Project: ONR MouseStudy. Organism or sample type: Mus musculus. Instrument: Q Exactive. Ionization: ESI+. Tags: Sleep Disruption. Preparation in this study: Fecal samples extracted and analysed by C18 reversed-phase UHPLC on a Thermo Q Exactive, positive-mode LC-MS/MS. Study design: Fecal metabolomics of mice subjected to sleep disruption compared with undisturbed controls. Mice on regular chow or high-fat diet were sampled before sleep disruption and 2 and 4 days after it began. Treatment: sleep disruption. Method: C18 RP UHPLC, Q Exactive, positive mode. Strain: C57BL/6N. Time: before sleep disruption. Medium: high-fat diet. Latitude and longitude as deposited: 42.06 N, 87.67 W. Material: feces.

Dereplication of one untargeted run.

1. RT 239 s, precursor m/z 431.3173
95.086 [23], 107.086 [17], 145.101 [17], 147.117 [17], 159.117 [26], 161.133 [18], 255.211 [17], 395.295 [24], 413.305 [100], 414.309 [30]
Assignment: Ion formula C27H43O4+; adduct and structure open. Confidence 1.00.
Assigned peaks: 413.305 C27H41O3+ (H2O lost); 395.295 C27H39O2+ (2 H2O lost); 255.211 C19H27+ (C8H16O4 lost); 161.133 C12H17+; 159.117 C12H15+; 147.117 C11H15+; 145.101 C11H13+; 107.086 C8H11+; 95.086 C7H11+

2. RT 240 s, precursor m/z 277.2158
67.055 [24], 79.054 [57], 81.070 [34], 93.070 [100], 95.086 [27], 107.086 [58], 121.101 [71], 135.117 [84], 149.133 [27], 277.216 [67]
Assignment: Ion formula C18H29O2+; adduct and structure open. Confidence 1.00.
Assigned peaks: 277.216 precursor; 149.133 C11H17+ (C7H12O2 lost); 135.117 C10H15+ (C8H14O2 lost); 121.101 C9H13+ (C9H16O2 lost); 107.086 C8H11+ (C10H18O2 lost); 95.086 C7H11+ (C11H18O2 lost); 93.070 C7H9+ (C11H20O2 lost); 81.070 C6H9+ (C12H20O2 lost); 79.054 C6H7+ (C12H22O2 lost); 67.055 C5H7+

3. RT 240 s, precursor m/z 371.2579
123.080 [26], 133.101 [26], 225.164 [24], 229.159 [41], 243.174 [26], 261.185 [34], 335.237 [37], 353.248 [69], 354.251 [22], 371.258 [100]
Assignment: Ion formula C24H35O3+; adduct and structure open. May be an in-source fragment. Confidence 1.00.
Assigned peaks: 371.258 precursor; 353.248 C24H33O2+ (H2O lost); 335.237 C24H31O+ (2 H2O lost); 261.185 C17H25O2+ (C7H10O lost); 243.174 C17H23O+ (C7H12O2 lost); 229.159 C16H21O+ (C8H14O2 lost); 225.164 C17H21+ (C7H14O3 lost); 133.101 C10H13+; 123.080 C8H11O+

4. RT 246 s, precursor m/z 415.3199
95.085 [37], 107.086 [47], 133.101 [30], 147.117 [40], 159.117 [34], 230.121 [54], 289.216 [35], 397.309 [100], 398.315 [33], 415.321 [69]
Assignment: Ion formula C27H43O3+; adduct and structure open. Confidence 1.00.
Assigned peaks: 415.321 precursor; 397.309 C27H41O2+ (H2O lost); 289.216 C19H29O2+ (C8H14O lost); 159.117 C12H15+; 147.117 C11H15+; 133.101 C10H13+; 107.086 C8H11+; 95.085 C7H11+

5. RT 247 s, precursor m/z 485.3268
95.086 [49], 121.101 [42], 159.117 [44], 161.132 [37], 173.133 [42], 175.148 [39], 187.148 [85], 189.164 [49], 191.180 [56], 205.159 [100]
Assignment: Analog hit: Asiatic Acid | CC1CCC2(C(=O)O)CCC3(C)C(=CCC4C5(C)CC(O)C(O)C(C)(CO)C5CCC43C)C2C1C | [M+H-H2O]+ | delta +13.9793 | +O -H2. Ion formula C30H45O5+. Suggests CH2 oxidized to a carbonyl. The scaffold is a hypothesis.
Assigned peaks: 205.159 C14H21O+; 191.180 C14H23+; 189.164 C14H21+; 187.148 C14H19+; 175.148 C13H19+; 173.133 C13H17+; 161.132 C12H17+; 159.117 C12H15+; 121.101 C9H13+; 95.086 C7H11+

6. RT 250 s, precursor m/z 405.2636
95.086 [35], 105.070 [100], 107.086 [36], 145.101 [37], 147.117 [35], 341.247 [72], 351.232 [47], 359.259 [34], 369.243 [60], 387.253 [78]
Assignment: Ion formula C24H37O5+; adduct and structure open. Confidence 1.00.
Assigned peaks: 387.253 C24H35O4+ (H2O lost); 369.243 C24H33O3+ (2 H2O lost); 359.259 C23H35O3+ (CH2O2 lost); 351.232 C24H31O2+ (3 H2O lost); 341.247 C23H33O2+ (CH2O2 + H2O lost); 147.117 C11H15+; 145.101 C11H13+; 107.086 C8H11+; 105.070 C8H9+; 95.086 C7H11+

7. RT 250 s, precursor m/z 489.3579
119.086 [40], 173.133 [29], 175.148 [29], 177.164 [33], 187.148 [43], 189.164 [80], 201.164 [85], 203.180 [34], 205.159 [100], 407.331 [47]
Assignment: C30H48O5, [M+H]+: euscaphic acid or an isomer (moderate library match). CC1CCC2(C(=O)O)CCC3(C)C(=CCC4C5(C)CC(O)C(O)C(C)(C)C5CCC43C)C2C1(C)O Alternative with the same formula: arjunic acid (CC1(C)CCC2(C(=O)O)CCC3(C)C(=CCC4C5(C)CC(O)C(O)C(C)(C)C5CCC43C)C2C1O).
Assigned peaks: 407.331 C29H43O+ (CH6O4 lost); 205.159 C14H21O+; 201.164 C15H21+; 189.164 C14H21+; 187.148 C14H19+; 177.164 C13H21+; 175.148 C13H19+; 173.133 C13H17+; 119.086 C9H11+

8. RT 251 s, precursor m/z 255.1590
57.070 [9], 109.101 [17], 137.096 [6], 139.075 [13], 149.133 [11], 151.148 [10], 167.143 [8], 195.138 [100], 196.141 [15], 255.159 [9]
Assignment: Ion formula C14H23O4+; adduct and structure open. Confidence 0.99.
Assigned peaks: 255.159 precursor; 195.138 C12H19O2+ (C2H4O2 lost); 167.143 C11H19O+ (C3H4O3 lost); 151.148 C11H19+ (C3H4O4 lost); 149.133 C11H17+ (C3H6O4 lost); 139.075 C8H11O2+ (C6H12O2 lost); 137.096 C9H13O+ (C5H10O3 lost); 109.101 C8H13+ (C6H10O4 lost); 57.070 C4H9+ (C10H14O4 lost)

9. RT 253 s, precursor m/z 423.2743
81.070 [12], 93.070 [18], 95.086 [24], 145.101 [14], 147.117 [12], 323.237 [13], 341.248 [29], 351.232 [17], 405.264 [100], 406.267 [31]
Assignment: Ion C24H39O6+, likely [M+H]+ of C24H38O6; structure open. Confidence 0.95.
Assigned peaks: 405.264 C24H37O5+ (H2O lost); 351.232 C24H31O2+ (H8O4 lost); 341.248 C23H33O2+ (CH6O4 lost); 323.237 C23H31O+ (CH8O5 lost); 147.117 C11H15+; 145.101 C11H13+; 95.086 C7H11+; 93.070 C7H9+; 81.070 C6H9+

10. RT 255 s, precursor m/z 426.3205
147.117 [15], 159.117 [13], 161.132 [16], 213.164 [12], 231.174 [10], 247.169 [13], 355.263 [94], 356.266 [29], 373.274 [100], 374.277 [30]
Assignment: [M+NH4]+ of C24H40O5: cholic acid, CC(CCC(=O)O)C1CCC2C3C(O)CC4CC(O)CCC4(C)C3CC(O)C12C, or an isomer much like it. Confidence 0.98.
Assigned peaks: 373.274 C24H37O3+ (2 H2O + NH3 lost); 355.263 C24H35O2+ (H9NO3 lost); 231.174 C16H23O+ (C8H21NO4 lost); 213.164 C16H21+; 161.132 C12H17+; 159.117 C12H15+; 147.117 C11H15+
Chance of each structure for C24H40O5 [M+NH4]+: cholic acid, CC(CCC(=O)O)C1CCC2C3C(O)CC4CC(O)CCC4(C)C3CC(O)C12C, p=0.45; Muricholic acid, CC(CCC(=O)O)C1CCC2C3C(O)C(O)C4CC(O)CCC4(C)C3CCC12C, p=0.10; CC(CCC(=O)O)C1C(O)CC2C3C(O)CC4CCCCC4(C)C3CC(O)C21C, p=0.07; CC(CCC(=O)O)C1CC(O)C2C3CCC4CC(O)CCC4(C)C3C(O)CC12C, p=0.05; 1,3,12-Trihydroxycholan-24-oic acid, CC(CCC(=O)O)C1CCC2C3CCC4CC(O)CC(O)C4(C)C3CC(O)C12C, p=0.04; other, p=0.29

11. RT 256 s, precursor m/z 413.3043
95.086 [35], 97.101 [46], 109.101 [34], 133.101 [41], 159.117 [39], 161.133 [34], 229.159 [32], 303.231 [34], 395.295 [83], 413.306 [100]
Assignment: Ion formula C27H41O3+; adduct and structure open. Confidence 1.00.
Assigned peaks: 413.306 precursor; 395.295 C27H39O2+ (H2O lost); 303.231 C20H31O2+ (C7H10O lost); 229.159 C16H21O+ (C11H20O2 lost); 161.133 C12H17+; 159.117 C12H15+; 133.101 C10H13+; 109.101 C8H13+; 97.101 C7H13+; 95.086 C7H11+

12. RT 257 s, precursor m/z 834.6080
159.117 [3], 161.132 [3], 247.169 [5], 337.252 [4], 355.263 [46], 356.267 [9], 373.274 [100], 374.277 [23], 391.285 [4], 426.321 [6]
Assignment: Ion formula C48H84NO10+; adduct and structure open. Confidence 0.95.
Assigned peaks: 426.321 C24H44NO5+; 391.285 C24H39O4+; 373.274 C24H37O3+; 355.263 C24H35O2+; 247.169 C16H23O2+

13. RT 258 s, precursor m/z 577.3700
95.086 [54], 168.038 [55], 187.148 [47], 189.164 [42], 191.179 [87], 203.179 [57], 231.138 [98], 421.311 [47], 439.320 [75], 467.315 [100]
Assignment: Ion C33H53O8+, likely [M+H]+ of C33H52O8; structure open. Confidence 0.93.
Assigned peaks: 467.315 C30H43O4+ (C3H10O4 lost); 439.320 C29H43O3+ (C4H10O5 lost); 231.138 C15H19O2+; 203.179 C15H23+; 191.179 C14H23+; 189.164 C14H21+; 187.148 C14H19+; 95.086 C7H11+

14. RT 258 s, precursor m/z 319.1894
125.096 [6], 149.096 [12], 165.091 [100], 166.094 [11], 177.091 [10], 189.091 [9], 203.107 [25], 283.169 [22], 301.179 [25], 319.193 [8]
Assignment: Ion formula C19H27O4+; adduct and structure open. Confidence 1.00.
Assigned peaks: 319.193 precursor; 301.179 C19H25O3+ (H2O lost); 283.169 C19H23O2+ (2 H2O lost); 203.107 C13H15O2+ (C6H12O2 lost); 189.091 C12H13O2+ (C7H14O2 lost); 177.091 C11H13O2+ (C8H14O2 lost); 165.091 C10H13O2+ (C9H14O2 lost); 149.096 C10H13O+ (C9H14O3 lost); 125.096 C8H13O+ (C11H14O3 lost)

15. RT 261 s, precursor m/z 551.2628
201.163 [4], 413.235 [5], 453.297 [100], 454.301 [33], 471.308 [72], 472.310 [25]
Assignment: Ion C27H44NaO8S+, likely [M+Na]+ of C27H44O8S; structure open. Confidence 0.92.
Assigned peaks: 471.308 C27H44NaO5+ (SO3 lost); 453.297 C27H42NaO4+ (H2O4S lost)

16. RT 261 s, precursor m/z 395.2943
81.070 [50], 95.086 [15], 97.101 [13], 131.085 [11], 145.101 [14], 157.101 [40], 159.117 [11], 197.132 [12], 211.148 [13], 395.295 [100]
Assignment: Ion formula C27H39O2+; adduct and structure open. Confidence 1.00.
Assigned peaks: 395.295 precursor; 211.148 C16H19+ (C11H20O2 lost); 197.132 C15H17+ (C12H22O2 lost); 159.117 C12H15+; 157.101 C12H13+; 145.101 C11H13+; 131.085 C10H11+; 97.101 C7H13+; 95.086 C7H11+; 81.070 C6H9+

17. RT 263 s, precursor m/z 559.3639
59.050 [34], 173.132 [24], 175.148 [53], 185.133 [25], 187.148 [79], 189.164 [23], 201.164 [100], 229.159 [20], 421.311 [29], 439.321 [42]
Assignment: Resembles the [M+H]+ spectrum of ilexgeninA (CC1CCC2(C(=O)O)CCC3(C)C(=CCC4C5(C)CCC(O)C(C)(C(=O)O)C5CCC43C)C2C1(C)O, m/z 503.3367); the precursor differs by +C3H4O. Ion C33H51O7+, neutral C33H50O7. Treat the relationship as a lead only.
Assigned peaks: 439.321 C29H43O3+ (C4H8O4 lost); 421.311 C29H41O2+ (C4H10O5 lost); 229.159 C16H21O+; 201.164 C15H21+; 189.164 C14H21+; 187.148 C14H19+; 185.133 C14H17+; 175.148 C13H19+; 173.132 C13H17+

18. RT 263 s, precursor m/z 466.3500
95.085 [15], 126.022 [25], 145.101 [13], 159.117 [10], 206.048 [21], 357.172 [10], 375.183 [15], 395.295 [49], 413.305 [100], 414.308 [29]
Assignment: Ion C27H48NO5+, likely [M+NH4]+ of C27H44O5; structure open. Confidence 0.87.
Assigned peaks: 413.305 C27H41O3+ (2 H2O + NH3 lost); 395.295 C27H39O2+ (H9NO3 lost); 159.117 C12H15+; 145.101 C11H13+; 95.085 C7H11+
Chance of each structure for C27H44O5 [M+NH4]+: 7beta,12alpha-Dihydroxy-3-oxo-5beta-cholestan-26-oic acid, CC(CCCC(C)C1CCC2C3C(O)CC4CC(=O)CCC4(C)C3CC(O)C12C)C(=O)O, p=0.15; CC(CCC(O)C(C)C(=O)O)C1CCC2C3C(O)C=C4CC(O)CCC4(C)C3CCC12C, p=0.08; C=CCC1C(O)C2C(CC(O)C3(C)C(C(C)CCC(=O)O)CCC23)C2(C)CCC(O)CC12, p=0.07; other, p=0.70

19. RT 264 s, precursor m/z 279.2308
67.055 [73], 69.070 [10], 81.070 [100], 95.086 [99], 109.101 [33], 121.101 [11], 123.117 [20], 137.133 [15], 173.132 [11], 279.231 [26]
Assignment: Ion formula C18H31O2+; adduct and structure open. Confidence 1.00.
Assigned peaks: 279.231 precursor; 137.133 C10H17+ (C8H14O2 lost); 123.117 C9H15+ (C9H16O2 lost); 121.101 C9H13+ (C9H18O2 lost); 109.101 C8H13+ (C10H18O2 lost); 95.086 C7H11+ (C11H20O2 lost); 81.070 C6H9+ (C12H22O2 lost); 69.070 C5H9+; 67.055 C5H7+

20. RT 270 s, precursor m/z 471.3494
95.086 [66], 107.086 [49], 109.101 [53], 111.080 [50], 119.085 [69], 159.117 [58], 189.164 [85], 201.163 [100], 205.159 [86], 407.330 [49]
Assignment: Ion formula C30H47O4+; adduct and structure open. Confidence 1.00.
Assigned peaks: 407.330 C29H43O+ (CH2O2 + H2O lost); 205.159 C14H21O+; 201.163 C15H21+; 189.164 C14H21+; 159.117 C12H15+; 119.085 C9H11+; 111.080 C7H11O+; 109.101 C8H13+; 107.086 C8H11+; 95.086 C7H11+
Chance of each structure: euscaphic acid, CC1CCC2(C(=O)O)CCC3(C)C(=CCC4C5(C)CC(O)C(O)C(C)(C)C5CCC43C)C2C1(C)O as [M+H-H2O]+, p=0.30; Goreishic acid I, CC1=C2C3=CCC4C5(C)CC(O)C(O)C(C)(C)C5CCC4(C)C3(C)CCC2(C(=O)O)CCC1C as [M+H]+, p=0.04; 3-Oxopomolic acid, CC1CCC2(C(=O)O)CCC3(C)C(=CCC4C5(C)CCC(=O)C(C)(C)C5CCC43C)C2C1(C)O as [M+H]+, p=0.03; other, p=0.63

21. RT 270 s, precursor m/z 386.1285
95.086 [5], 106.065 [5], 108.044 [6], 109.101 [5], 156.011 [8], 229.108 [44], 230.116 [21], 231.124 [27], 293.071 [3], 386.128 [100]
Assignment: Ion C18H20N5O3S+, likely [M+H]+ of C18H19N5O3S; structure open. Class: Benzene and substituted derivatives. Confidence 0.97.
Assigned peaks: 386.128 precursor; 293.071 C12H13N4O3S+ (C6H7N lost); 231.124 C12H15N4O+ (C6H5NO2S lost); 229.108 C12H13N4O+ (C6H7NO2S lost); 156.011 C6H6NO2S+; 109.101 C8H13+; 108.044 C6H6NO+; 106.065 C7H8N+; 95.086 C7H11+
Chance of each structure for C18H19N5O3S [M+H]+: Nc1ccc(S(=O)(=O)Nc2nc3ccccc3nc2N2CCOCC2)cc1, p=0.11; other, p=0.89

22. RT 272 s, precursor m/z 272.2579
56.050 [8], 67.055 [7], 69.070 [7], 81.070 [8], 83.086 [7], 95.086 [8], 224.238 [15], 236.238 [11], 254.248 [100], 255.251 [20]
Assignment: Level 3: related to SPB 17:1;O2, with -CH2 (-14.0157 Da). So [M+H]+ of C16H33NO2. Suggests one CH2 fewer (demethylated form or lower homolog). The link is tentative.
Assigned peaks: 254.248 C16H32NO+ (H2O lost); 236.238 C16H30N+ (2 H2O lost); 224.238 C15H30N+ (CH4O2 lost); 95.086 C7H11+ (C9H23NO2 lost); 83.086 C6H11+ (C10H23NO2 lost); 81.070 C6H9+ (C10H25NO2 lost); 69.070 C5H9+; 67.055 C5H7+; 56.050 C3H6N+

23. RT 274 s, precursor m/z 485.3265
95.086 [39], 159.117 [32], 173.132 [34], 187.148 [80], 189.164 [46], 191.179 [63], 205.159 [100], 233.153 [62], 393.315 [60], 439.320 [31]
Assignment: Level 3: related to the [M+H-H2O]+ ion of arjunic acid, CC1(C)CCC2(C(=O)O)CCC3(C)C(=CCC4C5(C)CC(O)C(O)C(C)(C)C5CCC43C)C2C1O, with +O -H2 (+13.9793 Da). That gives C30H45O5+. The link is tentative.
Assigned peaks: 439.320 C29H43O3+ (CH2O2 lost); 205.159 C14H21O+; 191.179 C14H23+; 189.164 C14H21+; 187.148 C14H19+; 173.132 C13H17+; 159.117 C12H15+; 95.086 C7H11+

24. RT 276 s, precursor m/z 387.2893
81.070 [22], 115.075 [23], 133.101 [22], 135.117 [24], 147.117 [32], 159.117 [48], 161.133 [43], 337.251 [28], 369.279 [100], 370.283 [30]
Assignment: Ion formula C25H39O3+; adduct and structure open. Confidence 1.00.
Assigned peaks: 369.279 C25H37O2+ (H2O lost); 337.251 C24H33O+ (CH6O2 lost); 161.133 C12H17+; 159.117 C12H15+; 147.117 C11H15+; 135.117 C10H15+; 133.101 C10H13+; 115.075 C6H11O2+; 81.070 C6H9+

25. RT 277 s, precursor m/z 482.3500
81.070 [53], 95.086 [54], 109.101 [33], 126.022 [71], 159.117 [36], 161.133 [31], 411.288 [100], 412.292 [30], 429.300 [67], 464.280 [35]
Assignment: Ion C27H48NO6+, likely [M+NH4]+ of C27H44O6; structure open. Confidence 0.96.
Assigned peaks: 429.300 C27H41O4+ (2 H2O + NH3 lost); 411.288 C27H39O3+ (H9NO3 lost); 161.133 C12H17+; 159.117 C12H15+; 109.101 C8H13+; 95.086 C7H11+; 81.070 C6H9+
Chance of each structure for C27H44O6 [M+NH4]+: CC(CC=CC(CO)C(=O)O)C1CCC2C3C(O)CC4CC(O)CCC4(C)C3CC(O)C12C, p=0.14; other, p=0.86

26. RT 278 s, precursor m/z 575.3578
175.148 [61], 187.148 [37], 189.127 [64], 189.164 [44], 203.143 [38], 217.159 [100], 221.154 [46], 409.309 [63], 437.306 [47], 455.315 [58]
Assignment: Ion C33H51O8+, likely [M+H]+ of C33H50O8; structure open. Confidence 0.92.
Assigned peaks: 455.315 C29H43O4+ (C4H8O4 lost); 437.306 C29H41O3+ (C4H10O5 lost); 409.309 C28H41O2+ (C5H10O6 lost); 221.154 C14H21O2+; 217.159 C15H21O+; 203.143 C14H19O+; 189.164 C14H21+; 189.127 C13H17O+; 187.148 C14H19+; 175.148 C13H19+

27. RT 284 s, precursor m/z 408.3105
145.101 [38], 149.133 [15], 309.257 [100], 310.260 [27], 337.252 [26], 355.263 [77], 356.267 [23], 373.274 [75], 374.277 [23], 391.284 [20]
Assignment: Tentative: 12-Ketolithocholic acid (C24H38O4, [M+NH4]+), CC(CCC(=O)O)C1CCC2C3CCC4CC(O)CCC4(C)C3CC(=O)C12C, or a close isomer.
Assigned peaks: 391.284 C24H39O4+ (NH3 lost); 373.274 C24H37O3+ (H2O + NH3 lost); 355.263 C24H35O2+ (2 H2O + NH3 lost); 337.252 C24H33O+ (H9NO3 lost); 309.257 C23H33+ (CH9NO4 lost); 149.133 C11H17+; 145.101 C11H13+

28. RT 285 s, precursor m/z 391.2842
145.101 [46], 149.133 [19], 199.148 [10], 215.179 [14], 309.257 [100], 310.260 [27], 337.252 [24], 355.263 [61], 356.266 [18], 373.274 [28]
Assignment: Level 2: 12-Ketolithocholic acid | C24H38O4 | [M+H]+ | CC(CCC(=O)O)C1CCC2C3CCC4CC(O)CCC4(C)C3CC(=O)C12C May be an in-source fragment of 27.
Assigned peaks: 373.274 C24H37O3+ (H2O lost); 355.263 C24H35O2+ (2 H2O lost); 337.252 C24H33O+ (3 H2O lost); 309.257 C23H33+ (CH6O4 lost); 215.179 C16H23+ (C8H16O4 lost); 199.148 C15H19+ (C9H20O4 lost); 149.133 C11H17+; 145.101 C11H13+

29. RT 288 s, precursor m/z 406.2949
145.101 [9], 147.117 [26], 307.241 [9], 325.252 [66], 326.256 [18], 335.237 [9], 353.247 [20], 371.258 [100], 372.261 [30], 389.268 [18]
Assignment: Ion C24H40NO4+, likely [M+NH4]+ of C24H36O4; structure open. Class: Steroids and steroid derivatives. Confidence 0.98.
Assigned peaks: 389.268 C24H37O4+ (NH3 lost); 371.258 C24H35O3+ (H2O + NH3 lost); 353.247 C24H33O2+ (2 H2O + NH3 lost); 335.237 C24H31O+ (H9NO3 lost); 325.252 C23H33O+ (CH7NO3 lost); 307.241 C23H31+ (CH9NO4 lost); 147.117 C11H15+; 145.101 C11H13+
Chance of each structure for C24H36O4 [M+NH4]+: 3,12-Diketocholanic acid, CC(CCC(=O)O)C1CCC2C3CCC4CC(=O)CCC4(C)C3CC(=O)C12C, p=0.45; 3,7-Diketocholanic acid, CC(CCC(=O)O)C1CCC2C3C(=O)CC4CC(=O)CCC4(C)C3CCC12C, p=0.07; other, p=0.48

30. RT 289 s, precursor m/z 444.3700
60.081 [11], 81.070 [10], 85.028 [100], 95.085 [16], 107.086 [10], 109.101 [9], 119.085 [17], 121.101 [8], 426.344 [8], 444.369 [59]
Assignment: Level 3: CAR 18:0;O | C25H49NO5 | [M+H]+.
Assigned peaks: 444.369 precursor; 121.101 C9H13+; 119.085 C9H11+; 109.101 C8H13+; 107.086 C8H11+; 95.085 C7H11+; 85.028 C4H5O2+; 81.070 C6H9+; 60.081 C3H10N+
